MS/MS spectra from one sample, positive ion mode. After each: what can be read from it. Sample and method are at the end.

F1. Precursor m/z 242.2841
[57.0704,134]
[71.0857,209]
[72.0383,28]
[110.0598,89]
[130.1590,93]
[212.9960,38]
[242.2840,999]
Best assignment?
Composition C16H36N+; not identified further. (p = 1.00). It comes off at 5.5 min.
Peak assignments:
  m/z 242.2840 C16H36N+ (precursor)
  m/z 130.1590 C8H20N+
  m/z 71.0857 C5H11+
  m/z 57.0704 C4H9+

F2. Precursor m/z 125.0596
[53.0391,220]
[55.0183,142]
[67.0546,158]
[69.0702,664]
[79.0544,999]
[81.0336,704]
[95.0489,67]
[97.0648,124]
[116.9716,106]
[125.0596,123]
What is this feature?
Composition C7H9O2+; not identified further. (p = 1.00). It comes off at 7.0 min.
Peak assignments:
  m/z 125.0596 C7H9O2+ (precursor)
  m/z 97.0648 C6H9O+
  m/z 95.0489 C6H7O+
  m/z 81.0336 C5H5O+
  m/z 79.0544 C6H7+
  m/z 69.0702 C5H9+
  m/z 67.0546 C5H7+
  m/z 55.0183 C3H3O+
  m/z 53.0391 C4H5+

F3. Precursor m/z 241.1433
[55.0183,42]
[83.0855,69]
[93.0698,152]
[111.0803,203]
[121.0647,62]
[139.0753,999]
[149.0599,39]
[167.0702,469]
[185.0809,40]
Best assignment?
C13H21O4+; most likely C13H20O4 as [M+H]+. No structure assigned. (p = 0.92). It comes off at 6.5 min.
Peak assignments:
  m/z 185.0809 C9H13O4+
  m/z 167.0702 C9H11O3+
  m/z 139.0753 C8H11O2+
  m/z 121.0647 C8H9O+
  m/z 111.0803 C7H11O+
  m/z 93.0698 C7H9+
  m/z 83.0855 C6H11+
  m/z 55.0183 C3H3O+

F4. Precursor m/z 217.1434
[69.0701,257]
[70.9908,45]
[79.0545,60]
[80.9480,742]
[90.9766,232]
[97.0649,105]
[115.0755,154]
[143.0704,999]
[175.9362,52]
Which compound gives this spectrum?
C11H21O4+; most likely C11H20O4 as [M+H]+. No structure assigned. (p = 0.93). It comes off at 7.0 min.
Peak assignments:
  m/z 143.0704 C7H11O3+
  m/z 115.0755 C6H11O2+
  m/z 97.0649 C6H9O+
  m/z 79.0545 C6H7+
  m/z 69.0701 C5H9+

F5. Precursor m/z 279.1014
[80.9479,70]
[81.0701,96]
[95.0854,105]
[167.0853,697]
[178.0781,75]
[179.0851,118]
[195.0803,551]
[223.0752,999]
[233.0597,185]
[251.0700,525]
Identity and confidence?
Composition C18H15O3+; not identified further. (p = 0.99). It comes off at 6.3 min.
Peak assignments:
  m/z 251.0700 C16H11O3+
  m/z 233.0597 C16H9O2+
  m/z 223.0752 C15H11O2+
  m/z 195.0803 C14H11O+
  m/z 179.0851 C14H11+
  m/z 167.0853 C13H11+
  m/z 81.0701 C6H9+

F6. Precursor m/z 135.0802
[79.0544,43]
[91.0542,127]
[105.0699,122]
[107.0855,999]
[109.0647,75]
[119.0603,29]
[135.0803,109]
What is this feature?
Composition C9H11O+; not identified further. (p = 1.00). It comes off at 5.6 min.
Peak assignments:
  m/z 135.0803 C9H11O+ (precursor)
  m/z 109.0647 C7H9O+
  m/z 107.0855 C8H11+
  m/z 105.0699 C8H9+
  m/z 91.0542 C7H7+
  m/z 79.0544 C6H7+

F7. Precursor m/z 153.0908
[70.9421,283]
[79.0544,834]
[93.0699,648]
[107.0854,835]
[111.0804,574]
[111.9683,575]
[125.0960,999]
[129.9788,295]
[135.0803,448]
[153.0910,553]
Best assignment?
Composition C9H13O2+; not identified further. (p = 1.00). It comes off at 5.5 min.
Peak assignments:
  m/z 153.0910 C9H13O2+ (precursor)
  m/z 135.0803 C9H11O+
  m/z 125.0960 C8H13O+
  m/z 111.0804 C7H11O+
  m/z 107.0854 C8H11+
  m/z 93.0699 C7H9+
  m/z 79.0544 C6H7+

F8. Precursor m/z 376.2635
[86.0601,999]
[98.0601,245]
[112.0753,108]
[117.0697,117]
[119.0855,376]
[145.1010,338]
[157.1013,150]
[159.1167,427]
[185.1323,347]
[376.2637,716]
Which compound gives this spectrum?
Tentative composition C26H34NO+. (p = 0.58). It comes off at 7.3 min.
Peak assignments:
  m/z 376.2637 C26H34NO+ (precursor)
  m/z 185.1323 C14H17+
  m/z 159.1167 C12H15+
  m/z 157.1013 C12H13+
  m/z 145.1010 C11H13+
  m/z 119.0855 C9H11+
  m/z 117.0697 C9H9+
  m/z 112.0753 C6H10NO+
  m/z 98.0601 C5H8NO+
  m/z 86.0601 C4H8NO+

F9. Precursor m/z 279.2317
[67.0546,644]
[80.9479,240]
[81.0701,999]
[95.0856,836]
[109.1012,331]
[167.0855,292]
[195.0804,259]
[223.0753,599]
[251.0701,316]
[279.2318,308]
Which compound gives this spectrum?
Composition C18H31O2+; not identified further. (p = 1.00). It comes off at 6.3 min.
Peak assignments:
  m/z 279.2318 C18H31O2+ (precursor)
  m/z 109.1012 C8H13+
  m/z 95.0856 C7H11+
  m/z 81.0701 C6H9+
  m/z 67.0546 C5H7+

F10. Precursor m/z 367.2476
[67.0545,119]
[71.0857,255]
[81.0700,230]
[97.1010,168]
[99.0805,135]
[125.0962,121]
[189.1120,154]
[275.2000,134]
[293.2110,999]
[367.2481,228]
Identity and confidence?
Composition C21H35O5+; not identified further. (p = 0.96). It comes off at 5.7 min.
Peak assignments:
  m/z 367.2481 C21H35O5+ (precursor)
  m/z 293.2110 C18H29O3+
  m/z 275.2000 C18H27O2+
  m/z 189.1120 C9H17O4+
  m/z 125.0962 C8H13O+
  m/z 99.0805 C6H11O+
  m/z 97.1010 C7H13+
  m/z 81.0700 C6H9+
  m/z 71.0857 C5H11+
  m/z 67.0545 C5H7+

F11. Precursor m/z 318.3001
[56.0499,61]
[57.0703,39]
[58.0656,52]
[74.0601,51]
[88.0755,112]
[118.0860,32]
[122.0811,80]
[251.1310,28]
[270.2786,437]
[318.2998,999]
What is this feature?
Composition C18H40NO3+; not identified further. (p = 0.98). It comes off at 5.8 min.
Peak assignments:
  m/z 318.2998 C18H40NO3+ (precursor)
  m/z 270.2786 C17H36NO+
  m/z 122.0811 C4H12NO3+
  m/z 118.0860 C5H12NO2+
  m/z 88.0755 C4H10NO+
  m/z 74.0601 C3H8NO+
  m/z 58.0656 C3H8N+
  m/z 57.0703 C4H9+
  m/z 56.0499 C3H6N+

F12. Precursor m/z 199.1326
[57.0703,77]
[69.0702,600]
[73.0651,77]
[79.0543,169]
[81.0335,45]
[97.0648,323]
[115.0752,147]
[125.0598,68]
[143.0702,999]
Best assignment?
Composition C11H19O3+; not identified further. (p = 1.00). It comes off at 7.0 min.
Peak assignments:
  m/z 143.0702 C7H11O3+
  m/z 125.0598 C7H9O2+
  m/z 115.0752 C6H11O2+
  m/z 97.0648 C6H9O+
  m/z 81.0335 C5H5O+
  m/z 79.0543 C6H7+
  m/z 73.0651 C4H9O+
  m/z 69.0702 C5H9+
  m/z 57.0703 C4H9+

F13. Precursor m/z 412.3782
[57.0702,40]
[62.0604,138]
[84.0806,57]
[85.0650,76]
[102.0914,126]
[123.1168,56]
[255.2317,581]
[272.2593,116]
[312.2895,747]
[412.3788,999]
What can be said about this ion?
C25H50NO3+; most likely C25H49NO3 as [M+H]+. No structure assigned. Likely class: Fatty Acyls. (p = 0.89). It comes off at 6.6 min.
Ranked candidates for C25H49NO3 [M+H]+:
  CCCCCCCCCCCCCC(=O)OCCN1C(C)(C)CC(O)CC1(C)C (in silico) (0.18)
  not listed (0.82)
Peak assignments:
  m/z 412.3788 C25H50NO3+ (precursor)
  m/z 312.2895 C19H38NO2+
  m/z 272.2593 C16H34NO2+
  m/z 255.2317 C16H31O2+
  m/z 123.1168 C9H15+
  m/z 102.0914 C5H12NO+
  m/z 85.0650 C5H9O+
  m/z 84.0806 C5H10N+
  m/z 62.0604 C2H8NO+
  m/z 57.0702 C4H9+

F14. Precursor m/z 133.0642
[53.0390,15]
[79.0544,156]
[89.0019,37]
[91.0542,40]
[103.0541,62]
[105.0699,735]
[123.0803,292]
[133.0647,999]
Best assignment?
Composition C9H9O+; not identified further. (p = 1.00). It comes off at 5.6 min.
Peak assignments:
  m/z 133.0647 C9H9O+ (precursor)
  m/z 105.0699 C8H9+
  m/z 103.0541 C8H7+
  m/z 91.0542 C7H7+
  m/z 79.0544 C6H7+

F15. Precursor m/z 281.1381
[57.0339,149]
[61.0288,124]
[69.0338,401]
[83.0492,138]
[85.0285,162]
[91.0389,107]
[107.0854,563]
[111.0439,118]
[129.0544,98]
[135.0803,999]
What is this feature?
Composition C15H21O5+; not identified further. (p = 1.00). It comes off at 5.6 min.
Ranked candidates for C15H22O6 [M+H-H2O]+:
  Cc1ccc(C2OC(CO)C(O)C(C(O)CO)O2)cc1C (0.27)
  Cc1ccc(C2OCC(O)C(C(O)C(O)CO)O2)cc1C (0.09)
  Cc1ccc(C2OCC(O)C(C(O)C(O)CO)O2)c(C)c1 (0.07)
  not listed (0.57)
Peak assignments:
  m/z 135.0803 C9H11O+
  m/z 129.0544 C6H9O3+
  m/z 111.0439 C6H7O2+
  m/z 107.0854 C8H11+
  m/z 91.0389 C3H7O3+
  m/z 85.0285 C4H5O2+
  m/z 83.0492 C5H7O+
  m/z 69.0338 C4H5O+
  m/z 61.0288 C2H5O2+
  m/z 57.0339 C3H5O+

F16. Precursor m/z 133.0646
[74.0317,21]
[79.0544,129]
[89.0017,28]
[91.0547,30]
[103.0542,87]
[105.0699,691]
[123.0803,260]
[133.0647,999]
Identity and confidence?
Composition C9H9O+; not identified further. (p = 1.00). It comes off at 6.4 min.
Peak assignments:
  m/z 133.0647 C9H9O+ (precursor)
  m/z 105.0699 C8H9+
  m/z 103.0542 C8H7+
  m/z 91.0547 C7H7+
  m/z 79.0544 C6H7+

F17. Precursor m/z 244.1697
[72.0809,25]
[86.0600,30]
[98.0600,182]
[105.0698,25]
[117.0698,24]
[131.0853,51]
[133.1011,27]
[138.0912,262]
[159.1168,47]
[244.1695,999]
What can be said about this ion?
Tentative composition C16H22NO+. (p = 0.88). It comes off at 5.3 min.
Peak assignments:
  m/z 244.1695 C16H22NO+ (precursor)
  m/z 159.1168 C12H15+
  m/z 138.0912 C8H12NO+
  m/z 133.1011 C10H13+
  m/z 131.0853 C10H11+
  m/z 117.0698 C9H9+
  m/z 105.0698 C8H9+
  m/z 98.0600 C5H8NO+
  m/z 86.0600 C4H8NO+
  m/z 72.0809 C4H10N+

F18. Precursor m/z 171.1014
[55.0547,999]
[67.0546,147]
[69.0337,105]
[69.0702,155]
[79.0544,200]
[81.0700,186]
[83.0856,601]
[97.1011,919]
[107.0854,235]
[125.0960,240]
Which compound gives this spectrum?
Composition C9H15O3+; not identified further. Likely class: Lactones. (p = 1.00). It comes off at 5.5 min.
Peak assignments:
  m/z 125.0960 C8H13O+
  m/z 107.0854 C8H11+
  m/z 97.1011 C7H13+
  m/z 83.0856 C6H11+
  m/z 81.0700 C6H9+
  m/z 79.0544 C6H7+
  m/z 69.0702 C5H9+
  m/z 69.0337 C4H5O+
  m/z 67.0546 C5H7+
  m/z 55.0547 C4H7+

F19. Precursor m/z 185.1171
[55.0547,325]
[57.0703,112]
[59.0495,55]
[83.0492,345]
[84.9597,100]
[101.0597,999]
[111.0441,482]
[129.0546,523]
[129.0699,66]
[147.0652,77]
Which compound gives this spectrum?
Composition C10H17O3+; not identified further. (p = 1.00). It comes off at 6.6 min.
Peak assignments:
  m/z 129.0546 C6H9O3+
  m/z 111.0441 C6H7O2+
  m/z 101.0597 C5H9O2+
  m/z 83.0492 C5H7O+
  m/z 59.0495 C3H7O+
  m/z 57.0703 C4H9+
  m/z 55.0547 C4H7+

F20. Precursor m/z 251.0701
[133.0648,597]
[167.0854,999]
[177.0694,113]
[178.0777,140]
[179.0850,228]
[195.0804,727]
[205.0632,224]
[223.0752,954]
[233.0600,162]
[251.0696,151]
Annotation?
Composition C16H11O3+; not identified further. (p = 1.00). It comes off at 6.3 min.
Peak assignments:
  m/z 251.0696 C16H11O3+ (precursor)
  m/z 233.0600 C16H9O2+
  m/z 223.0752 C15H11O2+
  m/z 195.0804 C14H11O+
  m/z 179.0850 C14H11+
  m/z 178.0777 C14H10+•
  m/z 177.0694 C14H9+
  m/z 167.0854 C13H11+

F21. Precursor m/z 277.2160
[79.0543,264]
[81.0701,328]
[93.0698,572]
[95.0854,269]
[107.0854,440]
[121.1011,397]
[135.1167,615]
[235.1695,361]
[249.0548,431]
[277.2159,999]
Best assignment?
Composition C18H29O2+; not identified further. (p = 1.00). It comes off at 6.5 min.
Peak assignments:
  m/z 277.2159 C18H29O2+ (precursor)
  m/z 235.1695 C15H23O2+
  m/z 135.1167 C10H15+
  m/z 121.1011 C9H13+
  m/z 107.0854 C8H11+
  m/z 95.0854 C7H11+
  m/z 93.0698 C7H9+
  m/z 81.0701 C6H9+
  m/z 79.0543 C6H7+

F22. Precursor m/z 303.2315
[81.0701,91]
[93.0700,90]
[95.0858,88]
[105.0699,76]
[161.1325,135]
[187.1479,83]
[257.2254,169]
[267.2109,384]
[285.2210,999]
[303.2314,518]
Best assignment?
Composition C20H31O2+; not identified further. (p = 1.00). It comes off at 6.6 min.
Peak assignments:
  m/z 303.2314 C20H31O2+ (precursor)
  m/z 285.2210 C20H29O+
  m/z 267.2109 C20H27+
  m/z 257.2254 C19H29+
  m/z 187.1479 C14H19+
  m/z 161.1325 C12H17+
  m/z 105.0699 C8H9+
  m/z 95.0858 C7H11+
  m/z 93.0700 C7H9+
  m/z 81.0701 C6H9+

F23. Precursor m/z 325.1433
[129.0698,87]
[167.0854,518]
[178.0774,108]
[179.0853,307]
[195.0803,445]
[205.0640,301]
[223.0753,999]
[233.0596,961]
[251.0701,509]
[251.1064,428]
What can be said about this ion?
Composition C20H21O4+; not identified further. (p = 0.99). It comes off at 6.4 min.
Peak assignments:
  m/z 251.1064 C17H15O2+
  m/z 251.0701 C16H11O3+
  m/z 223.0753 C15H11O2+
  m/z 205.0640 C15H9O+
  m/z 195.0803 C14H11O+
  m/z 179.0853 C14H11+
  m/z 178.0774 C14H10+•
  m/z 167.0854 C13H11+
  m/z 129.0698 C10H9+

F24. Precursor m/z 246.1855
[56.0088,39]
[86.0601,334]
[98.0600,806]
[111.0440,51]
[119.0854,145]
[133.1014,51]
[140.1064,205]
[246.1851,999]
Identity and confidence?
Composition C16H24NO+; not identified further. (p = 0.99). It comes off at 5.5 min.
Peak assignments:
  m/z 246.1851 C16H24NO+ (precursor)
  m/z 140.1064 C8H14NO+
  m/z 133.1014 C10H13+
  m/z 119.0854 C9H11+
  m/z 98.0600 C5H8NO+
  m/z 86.0601 C4H8NO+

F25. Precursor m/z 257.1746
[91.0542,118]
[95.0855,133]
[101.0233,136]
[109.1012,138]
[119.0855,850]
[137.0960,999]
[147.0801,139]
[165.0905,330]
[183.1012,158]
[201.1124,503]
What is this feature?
C14H25O4+; most likely C14H24O4 as [M+H]+. No structure assigned. (p = 0.99). It comes off at 5.5 min.
Peak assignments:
  m/z 201.1124 C10H17O4+
  m/z 183.1012 C10H15O3+
  m/z 137.0960 C9H13O+
  m/z 119.0855 C9H11+
  m/z 109.1012 C8H13+
  m/z 101.0233 C4H5O3+
  m/z 95.0855 C7H11+
  m/z 91.0542 C7H7+

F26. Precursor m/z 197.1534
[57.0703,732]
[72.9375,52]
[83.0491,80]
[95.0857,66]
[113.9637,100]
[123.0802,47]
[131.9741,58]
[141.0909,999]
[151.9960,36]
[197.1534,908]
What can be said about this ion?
C12H21O2+; most likely C12H20O2 as [M+H]+. No structure assigned. (p = 0.96). It comes off at 5.7 min.
Ranked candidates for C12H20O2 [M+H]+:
  2-tert-butyl-5,5-dimethylcyclohexane-1,3-dione, CC1(C)CC(=O)C(C(C)(C)C)C(=O)C1 (0.44)
  5,5-dimethyl-3-(2-methylpropoxy)cyclohex-2-en-1-one, CC(C)COC1=CC(=O)CC(C)(C)C1 (0.06)
  not listed (0.50)
Peak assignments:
  m/z 197.1534 C12H21O2+ (precursor)
  m/z 141.0909 C8H13O2+
  m/z 123.0802 C8H11O+
  m/z 95.0857 C7H11+
  m/z 83.0491 C5H7O+
  m/z 57.0703 C4H9+

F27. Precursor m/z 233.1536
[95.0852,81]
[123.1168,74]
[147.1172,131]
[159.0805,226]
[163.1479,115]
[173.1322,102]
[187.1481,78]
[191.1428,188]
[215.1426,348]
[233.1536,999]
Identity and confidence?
Composition C15H21O2+; not identified further. (p = 0.99). It comes off at 5.3 min.
Peak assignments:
  m/z 233.1536 C15H21O2+ (precursor)
  m/z 215.1426 C15H19O+
  m/z 191.1428 C13H19O+
  m/z 187.1481 C14H19+
  m/z 173.1322 C13H17+
  m/z 163.1479 C12H19+
  m/z 159.0805 C11H11O+
  m/z 147.1172 C11H15+
  m/z 123.1168 C9H15+
  m/z 95.0852 C7H11+

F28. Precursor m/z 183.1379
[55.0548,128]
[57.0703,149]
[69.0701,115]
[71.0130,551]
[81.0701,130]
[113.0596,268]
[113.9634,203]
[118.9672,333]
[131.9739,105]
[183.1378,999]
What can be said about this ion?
C11H19O2+; most likely C11H18O2 as [M+H]+. No structure assigned. (p = 0.91). It comes off at 6.9 min.
Ranked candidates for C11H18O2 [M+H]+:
  2-hexyl-2,3-dihydropyran-4-one, CCCCCCC1CC(=O)C=CO1 (0.18)
  4-hexyl-3-hydroxycyclopent-2-en-1-one, CCCCCCC1CC(=O)C=C1O (0.04)
  3-methyl-2-pentyl-2,3-dihydropyran-4-one, CCCCCC1OC=CC(=O)C1C (0.04)
  2-methyl-2-pentyl-3H-pyran-4-one, CCCCCC1(C)CC(=O)C=CO1 (0.04)
  not listed (0.70)
Peak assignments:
  m/z 183.1378 C11H19O2+ (precursor)
  m/z 113.0596 C6H9O2+
  m/z 81.0701 C6H9+
  m/z 71.0130 C3H3O2+
  m/z 69.0701 C5H9+
  m/z 57.0703 C4H9+
  m/z 55.0548 C4H7+

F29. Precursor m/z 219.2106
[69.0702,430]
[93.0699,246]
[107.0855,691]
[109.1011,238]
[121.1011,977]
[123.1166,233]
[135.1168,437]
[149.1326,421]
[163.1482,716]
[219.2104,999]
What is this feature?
Composition C16H27+; not identified further. (p = 1.00). It comes off at 6.2 min.
Peak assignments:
  m/z 219.2104 C16H27+ (precursor)
  m/z 163.1482 C12H19+
  m/z 149.1326 C11H17+
  m/z 135.1168 C10H15+
  m/z 123.1166 C9H15+
  m/z 121.1011 C9H13+
  m/z 109.1011 C8H13+
  m/z 107.0855 C8H11+
  m/z 93.0699 C7H9+
  m/z 69.0702 C5H9+

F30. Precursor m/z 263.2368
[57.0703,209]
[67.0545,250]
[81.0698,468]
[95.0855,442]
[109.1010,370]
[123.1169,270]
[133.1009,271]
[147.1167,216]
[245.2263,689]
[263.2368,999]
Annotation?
Composition C18H31O+; not identified further. (p = 1.00). It comes off at 6.0 min.
Peak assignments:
  m/z 263.2368 C18H31O+ (precursor)
  m/z 245.2263 C18H29+
  m/z 147.1167 C11H15+
  m/z 133.1009 C10H13+
  m/z 123.1169 C9H15+
  m/z 109.1010 C8H13+
  m/z 95.0855 C7H11+
  m/z 81.0698 C6H9+
  m/z 67.0545 C5H7+
  m/z 57.0703 C4H9+

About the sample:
Source given for the study: environmental samples
MS platform: Q Exactive
Method: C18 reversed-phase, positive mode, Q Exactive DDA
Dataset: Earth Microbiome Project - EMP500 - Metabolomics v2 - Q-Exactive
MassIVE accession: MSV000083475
